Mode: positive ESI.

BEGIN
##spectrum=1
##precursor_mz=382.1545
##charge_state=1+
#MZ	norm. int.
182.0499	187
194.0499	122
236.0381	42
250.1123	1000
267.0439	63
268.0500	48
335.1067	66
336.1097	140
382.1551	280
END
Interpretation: Ion C16H24N5O4S+, likely [M+H]+ of C16H23N5O4S; structure open. Class: Purine nucleosides. Confidence 0.92. Retention time: 766 s.
Structure candidates for C16H23N5O4S [M+H]+, most likely first: CSc1nc(NCC=C(C)C)c2ncn(C3OC(CO)C(O)C3O)c2n1 63% | not listed 37%
Assigned peaks: 236.0381 C11H10NO3S+ | 267.0439 C11H11N2O4S+ | 268.0500 C9H10N5O3S+ | 382.1551 C16H24N5O4S+ precursor

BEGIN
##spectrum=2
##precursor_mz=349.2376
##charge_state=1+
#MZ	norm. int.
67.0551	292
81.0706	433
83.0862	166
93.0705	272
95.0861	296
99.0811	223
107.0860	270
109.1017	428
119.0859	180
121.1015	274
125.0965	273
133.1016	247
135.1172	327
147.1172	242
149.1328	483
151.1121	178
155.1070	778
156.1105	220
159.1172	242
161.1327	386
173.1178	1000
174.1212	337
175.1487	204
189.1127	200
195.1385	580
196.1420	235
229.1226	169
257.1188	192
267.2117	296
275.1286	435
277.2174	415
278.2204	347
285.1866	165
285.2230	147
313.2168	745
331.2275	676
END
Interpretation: Ion formula C21H33O4+; adduct and structure open. Confidence 1.00. Retention time: 769 s.
Assigned peaks: 67.0551 C5H7+ | 81.0706 C6H9+ | 83.0862 C6H11+ | 93.0705 C7H9+ | 95.0861 C7H11+ | 99.0811 C6H11O+ | 107.0860 C8H11+ | 109.1017 C8H13+ | 119.0859 C9H11+ | 121.1015 C9H13+ | 125.0965 C8H13O+ | 133.1016 C10H13+ | 135.1172 C10H15+ | 147.1172 C11H15+ | 149.1328 C11H17+ | 151.1121 C10H15O+ | 155.1070 C9H15O2+ | 159.1172 C12H15+ | 161.1327 C12H17+ | 173.1178 C9H17O3+ | 175.1487 C13H19+ | 189.1127 C9H17O4+ | 195.1385 C12H19O2+ | 267.2117 C20H27+ loss of CH6O4 | 277.2174 C18H29O2+ loss of C3H4O2 | 285.1866 C19H25O2+ loss of C2H8O2 | 285.2230 C20H29O+ loss of CH2O2 + H2O | 313.2168 C21H29O2+ loss of 2 H2O | 331.2275 C21H31O3+ loss of H2O

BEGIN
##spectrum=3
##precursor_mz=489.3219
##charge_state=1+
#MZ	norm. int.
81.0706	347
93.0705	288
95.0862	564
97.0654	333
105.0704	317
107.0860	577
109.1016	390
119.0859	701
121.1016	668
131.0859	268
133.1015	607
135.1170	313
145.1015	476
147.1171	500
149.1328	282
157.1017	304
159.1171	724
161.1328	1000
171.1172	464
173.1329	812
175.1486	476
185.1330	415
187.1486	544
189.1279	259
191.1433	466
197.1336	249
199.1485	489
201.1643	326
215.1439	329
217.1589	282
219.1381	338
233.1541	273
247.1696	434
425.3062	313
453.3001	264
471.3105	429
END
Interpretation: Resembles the [M+H-H2O]+ spectrum of Arjungenin (CC1(C)CCC2(C(=O)O)CCC3(C)C(=CCC4C5(C)CC(O)C(O)C(C)(CO)C5CCC43C)C2C1O, m/z 487.3418); the precursor differs by +O -CH2. That gives C29H45O6+. The link is tentative. Retention time: 770 s.
Assigned peaks: 93.0705 C7H9+ | 95.0862 C7H11+ | 97.0654 C6H9O+ | 105.0704 C8H9+ | 109.1016 C8H13+ | 119.0859 C9H11+ | 121.1016 C9H13+ | 131.0859 C10H11+ | 133.1015 C10H13+ | 135.1170 C10H15+ | 145.1015 C11H13+ | 147.1171 C11H15+ | 157.1017 C12H13+ | 159.1171 C12H15+ | 161.1328 C12H17+ | 171.1172 C13H15+ | 173.1329 C13H17+ | 175.1486 C13H19+ | 185.1330 C14H17+ | 187.1486 C14H19+ | 189.1279 C13H17O+ | 191.1433 C13H19O+ | 197.1336 C15H17+ | 199.1485 C15H19+ | 201.1643 C15H21+ | 217.1589 C15H21O+ | 219.1381 C14H19O2+ | 453.3001 C29H41O4+ loss of 2 H2O | 471.3105 C29H43O5+ loss of H2O

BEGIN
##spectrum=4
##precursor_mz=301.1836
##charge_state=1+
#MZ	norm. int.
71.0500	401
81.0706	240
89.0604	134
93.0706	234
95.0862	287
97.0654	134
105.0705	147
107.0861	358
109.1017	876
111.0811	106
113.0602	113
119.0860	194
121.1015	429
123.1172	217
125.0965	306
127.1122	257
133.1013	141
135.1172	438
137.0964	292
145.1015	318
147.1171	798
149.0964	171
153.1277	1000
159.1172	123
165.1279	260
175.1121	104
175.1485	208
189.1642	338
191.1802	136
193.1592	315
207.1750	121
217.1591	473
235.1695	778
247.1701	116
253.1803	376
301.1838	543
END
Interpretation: Ion formula C16H29O3S+; adduct and structure open. Confidence 0.93. Retention time: 775 s.
Assigned peaks: 71.0500 C4H7O+ | 81.0706 C6H9+ | 93.0706 C7H9+ | 95.0862 C7H11+ | 97.0654 C6H9O+ | 105.0705 C8H9+ | 107.0861 C8H11+ | 109.1017 C8H13+ | 111.0811 C7H11O+ | 113.0602 C6H9O2+ | 119.0860 C9H11+ | 121.1015 C9H13+ | 123.1172 C9H15+ | 125.0965 C8H13O+ | 127.1122 C8H15O+ | 133.1013 C10H13+ | 135.1172 C10H15+ | 137.0964 C9H13O+ | 145.1015 C11H13+ | 147.1171 C11H15+ | 149.0964 C10H13O+ | 153.1277 C10H17O+ | 159.1172 C12H15+ | 165.1279 C11H17O+ | 175.1485 C13H19+ | 189.1642 C14H21+ | 191.1802 C14H23+ | 193.1592 C13H21O+ | 207.1750 C14H23O+ loss of C2H6O2S | 217.1591 C15H21O+ loss of CH8O2S | 235.1695 C15H23O2+ loss of CH6OS | 247.1701 C16H23O2+ loss of H6OS | 253.1803 C15H25O3+ loss of CH4S | 301.1838 C16H29O3S+ precursor

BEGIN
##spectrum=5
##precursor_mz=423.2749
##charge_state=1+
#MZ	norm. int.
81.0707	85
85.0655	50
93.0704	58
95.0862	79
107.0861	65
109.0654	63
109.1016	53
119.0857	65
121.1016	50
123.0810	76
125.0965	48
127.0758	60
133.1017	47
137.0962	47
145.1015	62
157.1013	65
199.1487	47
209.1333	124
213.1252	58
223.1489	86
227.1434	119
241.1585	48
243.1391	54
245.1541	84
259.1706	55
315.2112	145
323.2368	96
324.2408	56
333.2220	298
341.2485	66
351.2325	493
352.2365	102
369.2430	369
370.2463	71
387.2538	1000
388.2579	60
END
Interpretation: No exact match. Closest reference: 2b-Hydroxycholate, CC(CCC(=O)O)C1CCC2C3C(O)CC4CC(O)C(O)CC4(C)C3CC(O)C12C ([M+H]+ 425.2898), shifted by -2.0157 (-H2). So [M+H]+ of C24H38O6. Treat the relationship as a lead only. Retention time: 779 s.
Assigned peaks: 119.0857 C9H11+ | 123.0810 C8H11O+ | 133.1017 C10H13+ | 145.1015 C11H13+ | 157.1013 C12H13+ | 199.1487 C15H19+ | 209.1333 C16H17+ | 223.1489 C17H19+ | 227.1434 C16H19O+ | 245.1541 C16H21O2+ | 259.1706 C17H23O2+ | 333.2220 C24H29O+ loss of H10O5 | 351.2325 C24H31O2+ loss of H8O4 | 369.2430 C24H33O3+ loss of 3 H2O | 387.2538 C24H35O4+ loss of 2 H2O

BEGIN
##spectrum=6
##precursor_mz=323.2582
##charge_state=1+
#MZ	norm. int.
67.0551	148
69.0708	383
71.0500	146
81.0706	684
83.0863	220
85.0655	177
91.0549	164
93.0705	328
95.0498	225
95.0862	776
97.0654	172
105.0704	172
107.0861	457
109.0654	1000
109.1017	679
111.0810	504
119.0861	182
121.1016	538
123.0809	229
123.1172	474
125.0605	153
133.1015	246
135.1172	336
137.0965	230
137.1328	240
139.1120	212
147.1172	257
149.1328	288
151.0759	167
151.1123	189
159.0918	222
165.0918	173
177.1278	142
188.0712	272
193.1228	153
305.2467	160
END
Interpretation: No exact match. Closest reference: FA 18:1;O2 ([M+H-H2O]+ 297.2424), shifted by +26.0157 (+C2H2). Ion formula C20H35O3+. The formula is firmer than the structure. Retention time: 783 s.
Assigned peaks: 67.0551 C5H7+ | 69.0708 C5H9+ | 71.0500 C4H7O+ | 81.0706 C6H9+ | 83.0863 C6H11+ | 85.0655 C5H9O+ | 91.0549 C7H7+ | 93.0705 C7H9+ | 95.0498 C6H7O+ | 95.0862 C7H11+ | 97.0654 C6H9O+ | 105.0704 C8H9+ | 107.0861 C8H11+ | 109.0654 C7H9O+ | 109.1017 C8H13+ | 111.0810 C7H11O+ | 119.0861 C9H11+ | 121.1016 C9H13+ | 123.0809 C8H11O+ | 123.1172 C9H15+ | 133.1015 C10H13+ | 135.1172 C10H15+ | 137.0965 C9H13O+ | 137.1328 C10H17+ | 139.1120 C9H15O+ | 147.1172 C11H15+ | 149.1328 C11H17+ | 151.1123 C10H15O+

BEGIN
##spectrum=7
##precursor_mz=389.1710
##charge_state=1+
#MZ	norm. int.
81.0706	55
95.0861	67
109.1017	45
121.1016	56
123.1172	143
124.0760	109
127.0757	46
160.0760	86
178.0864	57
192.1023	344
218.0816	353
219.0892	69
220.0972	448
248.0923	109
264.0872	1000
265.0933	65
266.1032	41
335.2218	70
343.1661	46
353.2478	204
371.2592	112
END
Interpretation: Ion C20H25N2O6+, likely [M+H]+ of C20H24N2O6; structure open. Confidence 0.75. Retention time: 784 s.
Assigned peaks: 81.0706 C6H9+ | 95.0861 C7H11+ | 109.1017 C8H13+ | 121.1016 C9H13+ | 123.1172 C9H15+ | 124.0760 C7H10NO+ | 127.0757 C7H11O2+ | 160.0760 C10H10NO+ | 178.0864 C10H12NO2+ | 192.1023 C11H14NO2+ | 218.0816 C12H12NO3+ | 220.0972 C12H14NO3+ | 248.0923 C13H14NO4+ | 264.0872 C13H14NO5+ | 266.1032 C13H16NO5+ | 343.1661 C19H23N2O4+ loss of CH2O2

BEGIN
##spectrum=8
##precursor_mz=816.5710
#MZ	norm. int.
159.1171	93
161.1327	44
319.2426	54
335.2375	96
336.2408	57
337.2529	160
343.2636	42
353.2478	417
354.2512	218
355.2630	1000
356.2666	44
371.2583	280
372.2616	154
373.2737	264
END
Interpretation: No confident match or formula. Retention time: 787 s.

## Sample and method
Sample origin: Mus musculus
Mass spectrometer: Q-Exactive
Study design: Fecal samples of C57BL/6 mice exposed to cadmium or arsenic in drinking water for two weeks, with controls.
Medium: drinking water
Time: 2 weeks exposure
Material: feces
Strain: C57BL/6
Method: nanoLC Q-Exactive positive DDA
Data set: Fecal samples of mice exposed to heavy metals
